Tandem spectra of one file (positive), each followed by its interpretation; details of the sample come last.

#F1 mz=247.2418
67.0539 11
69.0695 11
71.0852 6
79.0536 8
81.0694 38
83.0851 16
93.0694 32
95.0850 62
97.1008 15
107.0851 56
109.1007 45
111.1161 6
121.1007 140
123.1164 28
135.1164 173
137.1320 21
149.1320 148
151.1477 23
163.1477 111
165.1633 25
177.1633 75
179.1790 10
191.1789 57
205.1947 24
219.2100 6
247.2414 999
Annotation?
The ion is C18H31+. Possibly formed in the source. RT = 638 s.
Fragment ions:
247.2414 precursor
205.1947 C15H25+ loss of C3H6
191.1789 C14H23+ loss of C4H8
179.1790 C13H23+ loss of C5H8
177.1633 C13H21+ loss of C5H10
165.1633 C12H21+ loss of C6H10
163.1477 C12H19+ loss of C6H12
151.1477 C11H19+ loss of C7H12
149.1320 C11H17+ loss of C7H14
137.1320 C10H17+
135.1164 C10H15+
123.1164 C9H15+
121.1007 C9H13+
109.1007 C8H13+
107.0851 C8H11+
97.1008 C7H13+
95.0850 C7H11+
93.0694 C7H9+
83.0851 C6H11+
81.0694 C6H9+
79.0536 C6H7+
69.0695 C5H9+
67.0539 C5H7+

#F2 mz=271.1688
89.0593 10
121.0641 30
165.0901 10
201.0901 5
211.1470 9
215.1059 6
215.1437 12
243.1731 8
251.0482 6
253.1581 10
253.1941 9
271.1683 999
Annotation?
The ion is C18H23O2+. RT = 601 s.
Fragment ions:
271.1683 precursor
253.1581 C18H21O+ loss of H2O
243.1731 C17H23O+ loss of CO
215.1059 C14H15O2+ loss of C4H8
211.1470 C16H19+ loss of C2H4O2
201.0901 C13H13O2+ loss of C5H10
165.0901 C10H13O2+
121.0641 C8H9O+

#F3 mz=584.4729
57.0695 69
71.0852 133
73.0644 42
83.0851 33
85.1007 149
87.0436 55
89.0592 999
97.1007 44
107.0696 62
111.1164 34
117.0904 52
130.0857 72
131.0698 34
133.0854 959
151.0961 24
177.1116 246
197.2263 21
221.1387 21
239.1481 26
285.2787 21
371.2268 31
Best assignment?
The ion is C30H66NO9+. Likely class: Organooxygen compounds. RT = 640 s.
Fragment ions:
177.1116 C8H17O4+
133.0854 C6H13O3+
117.0904 C6H13O2+
107.0696 C4H11O3+
97.1007 C7H13+
89.0592 C4H9O2+
87.0436 C4H7O2+
85.1007 C6H13+
73.0644 C4H9O+
71.0852 C5H11+
57.0695 C4H9+

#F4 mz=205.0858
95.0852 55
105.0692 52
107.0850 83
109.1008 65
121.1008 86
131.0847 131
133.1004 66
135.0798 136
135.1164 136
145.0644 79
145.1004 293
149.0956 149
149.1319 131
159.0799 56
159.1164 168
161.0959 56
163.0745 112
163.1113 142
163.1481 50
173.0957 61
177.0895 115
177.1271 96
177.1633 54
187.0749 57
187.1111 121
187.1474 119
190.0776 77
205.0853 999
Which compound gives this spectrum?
The ion is C12H13O3+. Possibly formed in the source. RT = 585 s.
Fragment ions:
205.0853 precursor
187.0749 C12H11O2+ loss of H2O
177.0895 C11H13O2+ loss of CO
163.0745 C10H11O2+ loss of C2H2O
161.0959 C11H13O+ loss of CO2
159.0799 C11H11O+ loss of CH2O2
149.0956 C10H13O+ loss of C2O2
145.0644 C10H9O+ loss of C2H4O2
135.0798 C9H11O+ loss of C3H2O2
133.1004 C10H13+ loss of C2O3
131.0847 C10H11+ loss of C2H2O3
121.1008 C9H13+ loss of C3O3
107.0850 C8H11+ loss of C4H2O3
105.0692 C8H9+

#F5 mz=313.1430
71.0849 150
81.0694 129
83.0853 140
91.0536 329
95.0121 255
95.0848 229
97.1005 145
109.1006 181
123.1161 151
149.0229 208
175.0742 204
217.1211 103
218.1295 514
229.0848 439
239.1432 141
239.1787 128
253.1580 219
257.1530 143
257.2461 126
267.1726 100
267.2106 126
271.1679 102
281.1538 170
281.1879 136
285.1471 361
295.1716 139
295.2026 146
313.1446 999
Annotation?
The ion is C19H21O4+. RT = 579 s.
Fragment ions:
313.1446 precursor
285.1471 C18H21O3+ loss of CO
257.1530 C17H21O2+ loss of C2O2
229.0848 C14H13O3+ loss of C5H8O
218.1295 C14H18O2+•
217.1211 C14H17O2+ loss of C5H4O2
175.0742 C11H11O2+
149.0229 C8H5O3+
123.1161 C9H15+
109.1006 C8H13+
97.1005 C7H13+
95.0848 C7H11+
95.0121 C5H3O2+
91.0536 C7H7+
83.0853 C6H11+
81.0694 C6H9+
71.0849 C5H11+

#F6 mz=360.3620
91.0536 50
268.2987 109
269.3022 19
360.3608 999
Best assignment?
[M]+ of C25H46N: Cetalkonium, CCCCCCCCCCCCCCCC[N+](C)(C)Cc1ccccc1, or an isomer much like it. RT = 578 s.
Structure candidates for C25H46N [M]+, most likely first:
Cetalkonium, CCCCCCCCCCCCCCCC[N+](C)(C)Cc1ccccc1 (97%)
something else (3%)
Fragment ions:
360.3608 precursor
268.2987 C18H38N+ loss of C7H8
91.0536 C7H7+

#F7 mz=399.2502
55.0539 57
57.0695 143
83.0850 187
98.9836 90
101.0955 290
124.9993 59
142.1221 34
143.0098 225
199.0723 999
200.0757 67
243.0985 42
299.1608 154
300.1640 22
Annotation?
Tri(butoxyethyl)phosphate, C18H39O7P, [M+H]+, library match (level 2). SMILES CCCCOCCOP(=O)(OCCOCCCC)OCCOCCCC. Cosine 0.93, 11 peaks. RT = 574 s.
Fragment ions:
299.1608 C12H28O6P+
243.0985 C8H20O6P+
199.0723 C6H16O5P+
143.0098 C2H8O5P+
124.9993 C2H6O4P+
101.0955 C6H13O+
98.9836 H4O4P+
83.0850 C6H11+
57.0695 C4H9+

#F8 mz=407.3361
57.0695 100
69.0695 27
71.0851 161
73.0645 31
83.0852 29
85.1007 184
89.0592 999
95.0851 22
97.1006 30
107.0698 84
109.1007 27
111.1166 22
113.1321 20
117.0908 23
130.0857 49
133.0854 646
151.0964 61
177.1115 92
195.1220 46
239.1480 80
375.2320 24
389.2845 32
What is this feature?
Putatively Laureth-5 (C22H46O6, [M+H]+): CCCCCCCCCCCCOCCOCCOCCOCCOCCO Chain, branch and double-bond positions are not determined. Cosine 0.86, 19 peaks. RT = 610 s.
Fragment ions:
239.1480 C10H23O6+
195.1220 C8H19O5+
151.0964 C6H15O4+
117.0908 C6H13O2+
113.1321 C8H17+
111.1166 C8H15+
97.1006 C7H13+
85.1007 C6H13+
83.0852 C6H11+
73.0645 C4H9O+
71.0851 C5H11+
69.0695 C5H9+
57.0695 C4H9+

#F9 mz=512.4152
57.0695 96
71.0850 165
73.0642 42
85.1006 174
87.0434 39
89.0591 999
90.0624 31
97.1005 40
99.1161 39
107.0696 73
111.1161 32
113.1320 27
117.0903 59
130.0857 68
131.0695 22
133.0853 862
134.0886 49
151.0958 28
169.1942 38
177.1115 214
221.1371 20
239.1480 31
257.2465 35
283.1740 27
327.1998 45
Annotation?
The ion is C26H58NO8+. RT = 660 s.
Fragment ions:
327.1998 C14H31O8+
177.1115 C8H17O4+
133.0853 C6H13O3+
117.0903 C6H13O2+
107.0696 C4H11O3+
89.0591 C4H9O2+
85.1006 C6H13+
73.0642 C4H9O+
71.0850 C5H11+
57.0695 C4H9+

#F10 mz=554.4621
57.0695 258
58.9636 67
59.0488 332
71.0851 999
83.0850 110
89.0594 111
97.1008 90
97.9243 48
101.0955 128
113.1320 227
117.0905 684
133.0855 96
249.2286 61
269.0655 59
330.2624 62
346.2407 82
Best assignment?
C29H64NO8+; most likely C29H60O8 as [M+NH4]+. No structure assigned. RT = 646 s.
Structure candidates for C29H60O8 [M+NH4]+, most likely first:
CCCCCCCCOCC(C)OCC(C)OCC(C)OCC(C)OCC(C)OCC(C)OCC(C)O (in silico) (14%)
CCCCC(CC)COCC(C)OCC(C)OCC(C)OCC(C)OCC(C)OCC(C)OCC(C)O (in silico) (6%)
something else (80%)
Fragment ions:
117.0905 C6H13O2+
113.1320 C8H17+
101.0955 C6H13O+
97.1008 C7H13+
83.0850 C6H11+
71.0851 C5H11+
59.0488 C3H7O+
57.0695 C4H9+

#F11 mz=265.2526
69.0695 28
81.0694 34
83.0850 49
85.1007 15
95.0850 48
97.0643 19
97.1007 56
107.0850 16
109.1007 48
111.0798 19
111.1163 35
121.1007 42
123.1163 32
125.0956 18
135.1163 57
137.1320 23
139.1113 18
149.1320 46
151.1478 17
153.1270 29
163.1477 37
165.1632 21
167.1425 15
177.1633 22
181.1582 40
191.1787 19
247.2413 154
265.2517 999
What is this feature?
The ion is C18H33O+. RT = 638 s.
Fragment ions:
265.2517 precursor
247.2413 C18H31+ loss of H2O
191.1787 C14H23+ loss of C4H10O
181.1582 C12H21O+ loss of C6H12
177.1633 C13H21+ loss of C5H12O
167.1425 C11H19O+ loss of C7H14
165.1632 C12H21+
163.1477 C12H19+
153.1270 C10H17O+
151.1478 C11H19+
149.1320 C11H17+
139.1113 C9H15O+
137.1320 C10H17+
135.1163 C10H15+
125.0956 C8H13O+
123.1163 C9H15+
121.1007 C9H13+
111.1163 C8H15+
111.0798 C7H11O+
109.1007 C8H13+
107.0850 C8H11+
97.1007 C7H13+
97.0643 C6H9O+
95.0850 C7H11+
85.1007 C6H13+
83.0850 C6H11+
81.0694 C6H9+
69.0695 C5H9+

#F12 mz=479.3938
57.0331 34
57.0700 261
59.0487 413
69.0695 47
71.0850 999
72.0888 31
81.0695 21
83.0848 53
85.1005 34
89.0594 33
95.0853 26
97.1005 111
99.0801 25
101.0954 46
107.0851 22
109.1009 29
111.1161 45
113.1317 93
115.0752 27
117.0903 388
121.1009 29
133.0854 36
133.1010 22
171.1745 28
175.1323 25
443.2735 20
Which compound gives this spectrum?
The ion is C26H55O7+. RT = 635 s.
Fragment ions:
117.0903 C6H13O2+
113.1317 C8H17+
111.1161 C8H15+
101.0954 C6H13O+
97.1005 C7H13+
83.0848 C6H11+
71.0850 C5H11+
69.0695 C5H9+
59.0487 C3H7O+
57.0700 C4H9+

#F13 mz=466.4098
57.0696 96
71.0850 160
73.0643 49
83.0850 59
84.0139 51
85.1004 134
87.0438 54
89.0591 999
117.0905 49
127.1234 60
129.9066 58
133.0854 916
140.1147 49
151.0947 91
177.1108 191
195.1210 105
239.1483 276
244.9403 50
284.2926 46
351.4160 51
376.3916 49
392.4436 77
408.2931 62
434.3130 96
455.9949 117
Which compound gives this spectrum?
C25H56NO6+; most likely C25H52O6 as [M+NH4]+. No structure assigned. RT = 657 s.
Structure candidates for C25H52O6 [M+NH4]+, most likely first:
CCCCCCCCCCCCCCCOCCOCCOCCOCCOCCO (53%)
something else (47%)
Fragment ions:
239.1483 C10H23O6+
195.1210 C8H19O5+
117.0905 C6H13O2+
87.0438 C4H7O2+
85.1004 C6H13+
83.0850 C6H11+
73.0643 C4H9O+
71.0850 C5H11+
57.0696 C4H9+

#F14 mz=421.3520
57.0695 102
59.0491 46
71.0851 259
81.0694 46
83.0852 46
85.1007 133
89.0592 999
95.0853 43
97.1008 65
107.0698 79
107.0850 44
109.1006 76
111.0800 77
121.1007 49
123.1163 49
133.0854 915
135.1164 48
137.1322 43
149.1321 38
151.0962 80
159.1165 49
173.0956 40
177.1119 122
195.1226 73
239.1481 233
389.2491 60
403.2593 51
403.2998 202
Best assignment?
C23H49O6+; most likely C23H48O6 as [M+H]+. No structure assigned. Likely class: Organooxygen compounds. RT = 624 s.
Structure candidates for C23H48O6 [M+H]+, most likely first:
2-[2-[2-[2-(2-tridecoxyethoxy)ethoxy]ethoxy]ethoxy]ethanol, CCCCCCCCCCCCCOCCOCCOCCOCCOCCO (30%)
something else (70%)
Fragment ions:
239.1481 C10H23O6+
195.1226 C8H19O5+
159.1165 C12H15+
151.0962 C6H15O4+
137.1322 C10H17+
135.1164 C10H15+
123.1163 C9H15+
121.1007 C9H13+
111.0800 C7H11O+
109.1006 C8H13+
107.0850 C8H11+
107.0698 C4H11O3+
97.1008 C7H13+
95.0853 C7H11+
85.1007 C6H13+
83.0852 C6H11+
81.0694 C6H9+
71.0851 C5H11+
59.0491 C3H7O+
57.0695 C4H9+

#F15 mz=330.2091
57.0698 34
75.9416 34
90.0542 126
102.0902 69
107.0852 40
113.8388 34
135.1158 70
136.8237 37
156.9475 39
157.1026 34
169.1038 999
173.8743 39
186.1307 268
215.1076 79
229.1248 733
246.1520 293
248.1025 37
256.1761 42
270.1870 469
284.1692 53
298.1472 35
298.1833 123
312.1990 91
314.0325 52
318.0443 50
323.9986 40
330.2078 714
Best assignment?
C17H32NO3S+; most likely C17H31NO3S as [M+H]+. No structure assigned. RT = 580 s.
Fragment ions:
330.2078 precursor
270.1870 C15H28NOS+ loss of C2H4O2
246.1520 C12H24NO2S+ loss of C5H8O
229.1248 C12H21O2S+
186.1307 C10H20NS+
169.1038 C10H17S+
135.1158 C10H15+
107.0852 C8H11+
102.0902 C5H12NO+
90.0542 C3H8NO2+

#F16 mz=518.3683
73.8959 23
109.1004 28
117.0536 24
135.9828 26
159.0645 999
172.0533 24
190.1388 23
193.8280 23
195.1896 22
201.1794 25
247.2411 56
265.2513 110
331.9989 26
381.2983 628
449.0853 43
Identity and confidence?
C27H52NO8+; most likely C27H48O8 as [M+NH4]+. No structure assigned. RT = 649 s.
Structure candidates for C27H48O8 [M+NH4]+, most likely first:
2,3-diacetyloxypropyl 12-acetyloxyoctadecanoate, CCCCCCC(CCCCCCCCCCC(=O)OCC(COC(C)=O)OC(C)=O)OC(C)=O (45%)
1,3-diacetyloxypropan-2-yl 12-acetyloxyoctadecanoate, CCCCCCC(CCCCCCCCCCC(=O)OC(COC(C)=O)COC(C)=O)OC(C)=O (7%)
CCCCCCCC(CCCCCCCCCC(=O)OCC(COC(C)=O)OC(C)=O)OC(C)=O (6%)
2,3-diacetyloxypropyl 9-acetyloxyoctadecanoate, CCCCCCCCCC(CCCCCCCC(=O)OCC(COC(C)=O)OC(C)=O)OC(C)=O (4%)
1,3-diacetyloxypropan-2-yl 10-acetyloxyoctadecanoate, CCCCCCCCC(CCCCCCCCC(=O)OC(COC(C)=O)COC(C)=O)OC(C)=O (3%)
something else (35%)
Fragment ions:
381.2983 C23H41O4+
265.2513 C18H33O+
247.2411 C18H31+
159.0645 C7H11O4+

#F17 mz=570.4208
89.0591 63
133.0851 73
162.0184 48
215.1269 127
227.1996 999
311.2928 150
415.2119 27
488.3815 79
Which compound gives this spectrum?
C28H60NO10+; most likely C28H56O10 as [M+NH4]+. No structure assigned. RT = 587 s.
Structure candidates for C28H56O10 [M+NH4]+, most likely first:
CCCCCCCCCCCC(=O)OCCOCCOCCOCCOCCOCCOCCOCCO (46%)
something else (54%)
Fragment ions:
311.2928 C20H39O2+
227.1996 C14H27O2+
215.1269 C11H19O4+
133.0851 C6H13O3+
89.0591 C4H9O2+

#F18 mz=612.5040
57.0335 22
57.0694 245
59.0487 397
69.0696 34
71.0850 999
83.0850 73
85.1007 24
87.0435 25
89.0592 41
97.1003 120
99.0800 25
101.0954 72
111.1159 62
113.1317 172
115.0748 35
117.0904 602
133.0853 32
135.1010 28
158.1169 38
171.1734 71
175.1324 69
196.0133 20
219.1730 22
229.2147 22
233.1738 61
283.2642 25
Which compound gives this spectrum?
C32H70NO9+; most likely C32H66O9 as [M+NH4]+. No structure assigned. RT = 656 s.
Structure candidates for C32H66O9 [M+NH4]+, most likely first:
CCCCCCCCOCC(C)OCC(C)OCC(C)OCC(C)OCC(C)OCC(C)OCC(C)OCC(C)O (in silico) (11%)
CCCCC(CC)COCC(C)OCC(C)OCC(C)OCC(C)OCC(C)OCC(C)OCC(C)OCC(C)O (in silico) (5%)
something else (84%)
Fragment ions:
233.1738 C12H25O4+
175.1324 C9H19O3+
171.1734 C11H23O+
117.0904 C6H13O2+
113.1317 C8H17+
111.1159 C8H15+
101.0954 C6H13O+
97.1003 C7H13+
83.0850 C6H11+
71.0850 C5H11+
59.0487 C3H7O+
57.0694 C4H9+

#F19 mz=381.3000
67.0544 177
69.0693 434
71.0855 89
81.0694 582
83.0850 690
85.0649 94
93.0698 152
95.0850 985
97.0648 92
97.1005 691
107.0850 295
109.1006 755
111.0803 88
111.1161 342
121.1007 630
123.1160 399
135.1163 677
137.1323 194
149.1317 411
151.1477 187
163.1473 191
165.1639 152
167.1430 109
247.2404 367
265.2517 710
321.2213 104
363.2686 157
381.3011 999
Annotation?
The ion is C23H41O4+. Co-elutes with F16, which gives this ion as a fragment: possibly formed in the source. RT = 651 s.
Fragment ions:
381.3011 precursor
265.2517 C18H33O+
247.2404 C18H31+
167.1430 C11H19O+
165.1639 C12H21+
163.1473 C12H19+
151.1477 C11H19+
149.1317 C11H17+
137.1323 C10H17+
135.1163 C10H15+
123.1160 C9H15+
121.1007 C9H13+
111.1161 C8H15+
111.0803 C7H11O+
109.1006 C8H13+
107.0850 C8H11+
97.1005 C7H13+
97.0648 C6H9O+
95.0850 C7H11+
93.0698 C7H9+
85.0649 C5H9O+
83.0850 C6H11+
81.0694 C6H9+
71.0855 C5H11+
69.0693 C5H9+
67.0544 C5H7+

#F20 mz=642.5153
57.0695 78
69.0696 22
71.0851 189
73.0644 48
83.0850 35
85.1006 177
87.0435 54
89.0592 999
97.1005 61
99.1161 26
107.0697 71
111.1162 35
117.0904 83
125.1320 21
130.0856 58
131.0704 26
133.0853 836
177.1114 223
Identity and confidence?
The ion is C33H72NO10+. RT = 652 s.
Fragment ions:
177.1114 C8H17O4+
133.0853 C6H13O3+
117.0904 C6H13O2+
107.0697 C4H11O3+
97.1005 C7H13+
89.0592 C4H9O2+
87.0435 C4H7O2+
85.1006 C6H13+
73.0644 C4H9O+
71.0851 C5H11+
57.0695 C4H9+

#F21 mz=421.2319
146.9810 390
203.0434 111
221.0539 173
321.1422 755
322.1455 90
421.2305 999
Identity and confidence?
C18H39NaO7P+; most likely C18H39O7P as [M+Na]+. No structure assigned. RT = 574 s.
Structure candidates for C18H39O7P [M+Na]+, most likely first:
Tri(butoxyethyl)phosphate, CCCCOCCOP(=O)(OCCOCCCC)OCCOCCCC (17%)
something else (83%)
Fragment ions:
421.2305 precursor
321.1422 C12H27NaO6P+
221.0539 C6H15NaO5P+
203.0434 C6H13NaO4P+
146.9810 C2H5NaO4P+

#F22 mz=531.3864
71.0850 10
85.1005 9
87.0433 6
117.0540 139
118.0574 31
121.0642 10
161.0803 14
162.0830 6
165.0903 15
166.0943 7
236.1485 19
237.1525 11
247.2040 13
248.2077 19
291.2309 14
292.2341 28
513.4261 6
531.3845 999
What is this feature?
C27H56NaO8+; most likely C27H56O8 as [M+Na]+. No structure assigned. Likely class: Organooxygen compounds. Another ion of the same compound would help confirm this. RT = 617 s.
Fragment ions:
531.3845 precursor
291.2309 C19H31O2+
247.2040 C17H27O+
165.0903 C10H13O2+
161.0803 C7H13O4+
121.0642 C8H9O+
117.0540 C5H9O3+
87.0433 C4H7O2+
85.1005 C6H13+
71.0850 C5H11+

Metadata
Source given for the study: environmental samples
Mass spectrometer: LTQ Orbitrap Elite
Method: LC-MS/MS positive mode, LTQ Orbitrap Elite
Latitude and longitude as deposited: 32.58 N, 117.13 W
Setting: surf zone
Site: Imperial Beach
Extract: PPL solid-phase extraction
Material: seawater or river water
Study: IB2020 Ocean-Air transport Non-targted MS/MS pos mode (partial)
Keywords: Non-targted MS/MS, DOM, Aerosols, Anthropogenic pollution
